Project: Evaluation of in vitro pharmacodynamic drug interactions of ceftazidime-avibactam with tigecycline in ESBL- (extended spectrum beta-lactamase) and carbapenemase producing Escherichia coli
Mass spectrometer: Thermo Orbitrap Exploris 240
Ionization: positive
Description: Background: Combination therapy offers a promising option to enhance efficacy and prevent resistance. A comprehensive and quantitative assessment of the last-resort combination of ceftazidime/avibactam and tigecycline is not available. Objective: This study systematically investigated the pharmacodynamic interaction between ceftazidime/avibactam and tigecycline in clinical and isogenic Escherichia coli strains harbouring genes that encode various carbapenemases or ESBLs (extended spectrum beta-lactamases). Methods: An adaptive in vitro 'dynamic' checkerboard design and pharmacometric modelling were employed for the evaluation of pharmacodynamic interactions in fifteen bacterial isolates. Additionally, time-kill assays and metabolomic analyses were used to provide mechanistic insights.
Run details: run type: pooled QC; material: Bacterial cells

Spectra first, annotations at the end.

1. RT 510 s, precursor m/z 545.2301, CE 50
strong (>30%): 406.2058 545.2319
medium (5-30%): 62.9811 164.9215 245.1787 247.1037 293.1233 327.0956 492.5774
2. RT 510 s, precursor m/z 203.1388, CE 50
strong (>30%): 86.0963 [C5H12N+]
medium (5-30%): 58.0649 [C3H8N+] 78.9251 84.0806 [C5H10N+] 112.1124 [C7H14N+] 132.1024 [C6H14NO2+] 159.8384
3. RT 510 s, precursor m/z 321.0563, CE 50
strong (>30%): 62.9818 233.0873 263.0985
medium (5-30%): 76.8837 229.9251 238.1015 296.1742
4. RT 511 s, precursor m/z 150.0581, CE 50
strong (>30%): 56.0494 [C3H6N+] 61.0106 [C2H5S+] 104.0527 [C4H10NS+]
medium (5-30%): 74.0235 [C2H4NO2+] 74.0600 [C3H8NO+] 87.0262 [C4H7S+] 102.0547 [C4H8NO2+] 133.0315 [C5H9O2S+]
weak (<5%): 57.0335 [C3H5O+] 84.0446 [C4H6NO+] 85.0282 [C4H5O2+] 134.0081
5. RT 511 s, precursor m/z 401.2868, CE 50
strong (>30%): 70.0650 [C4H8N+] 86.0963 [C5H12N+] 191.0772 [C5H11N4O4+] 288.2027 [C12H26N5O3+]
medium (5-30%): 60.0555 62.9817 69.0702 [C5H9+] 82.0653 [C5H8N+] 85.0759 [C4H9N2+] 112.0868 [C5H10N3+] 115.0865 [C5H11N2O+] 156.1128 [C7H14N3O+] 158.0933 173.0295 [C4H5N4O4+] 175.1193 [C6H15N4O2+] 201.0624 [C6H9N4O4+] 253.1660 [C12H21N4O2+] 271.1765 [C12H23N4O3+]
6. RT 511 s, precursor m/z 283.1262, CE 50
strong (>30%): 152.0324 [C5H7NNaO3+] 154.0841 [C6H13NNaO2+] 170.0427 [C5H9NNaO4+] 283.1259 [C11H20N2NaO5+ precursor]
7. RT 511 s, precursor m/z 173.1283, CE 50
strong (>30%): 44.0493 [C2H6N+] 60.0443 [C2H6NO+] 69.0696 [C5H9+] 86.0963 [C5H12N+] 87.0552 [C3H7N2O+] 128.1066 [C7H14NO+]
medium (5-30%): 41.0385 [C3H5+] 42.0338 [C2H4N+] 56.0494 [C3H6N+] 70.0287 [C3H4NO+] 70.0651 [C4H8N+] 88.8803 100.1122 [C6H14N+] 110.0957 [C7H12N+] 173.1283 [C8H17N2O2+ precursor]
8. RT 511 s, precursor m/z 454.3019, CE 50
strong (>30%): 70.0650 [C4H8N+]
medium (5-30%): 84.0808 [C5H10N+] 86.0964 [C5H12N+] 129.1026 [C6H13N2O+] 130.0864 [C6H12NO2+] 147.1130 [C6H15N2O2+] 183.1494 [C10H19N2O+] 244.1646 [C11H22N3O3+]
weak (<5%): 58.9474 58.9973 207.8042 252.8332

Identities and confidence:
1 (545.2301): Not annotated.
2 (203.1388): Ion C9H19N2O3+, likely [M+H]+ of C9H18N2O3; structure open.
Chance of each structure for C9H18N2O3 [M+H]+: Ala-Leu, CC(C)CC(NC(=O)C(C)N)C(=O)O 0.25; Ala-Ile, CCC(C)C(NC(=O)C(C)N)C(=O)O 0.10; other 0.65
3 (321.0563): Not annotated.
4 (150.0581): Level 2: Methionine | C5H11NO2S | [M+H]+ | C(N)(CCSC)C(=O)O
5 (401.2868): isoleucylleucylarginine, CCC(C)C(N)C(=O)NC(CC(C)C)C(=O)NC(CCCN=C(N)N)C(=O)O or a close isomer (C18H36N6O4, [M+H]+).
6 (283.1262): Ion C11H20N2NaO5+, likely [M+Na]+ of C11H20N2O5; structure open. Likely class: Carboxylic acids and derivatives.
7 (173.1283): The ion is C8H17N2O2+.
8 (454.3019): Ion C22H40N5O5+, likely [M+H]+ of C22H39N5O5; structure open.
Chance of each structure for C22H39N5O5 [M+H]+: CCC(C)C(N)C(=O)N1CCCC1C(=O)N1CCCC1C(=O)NC(CCCCN)C(=O)O (in silico) 0.20; other 0.80
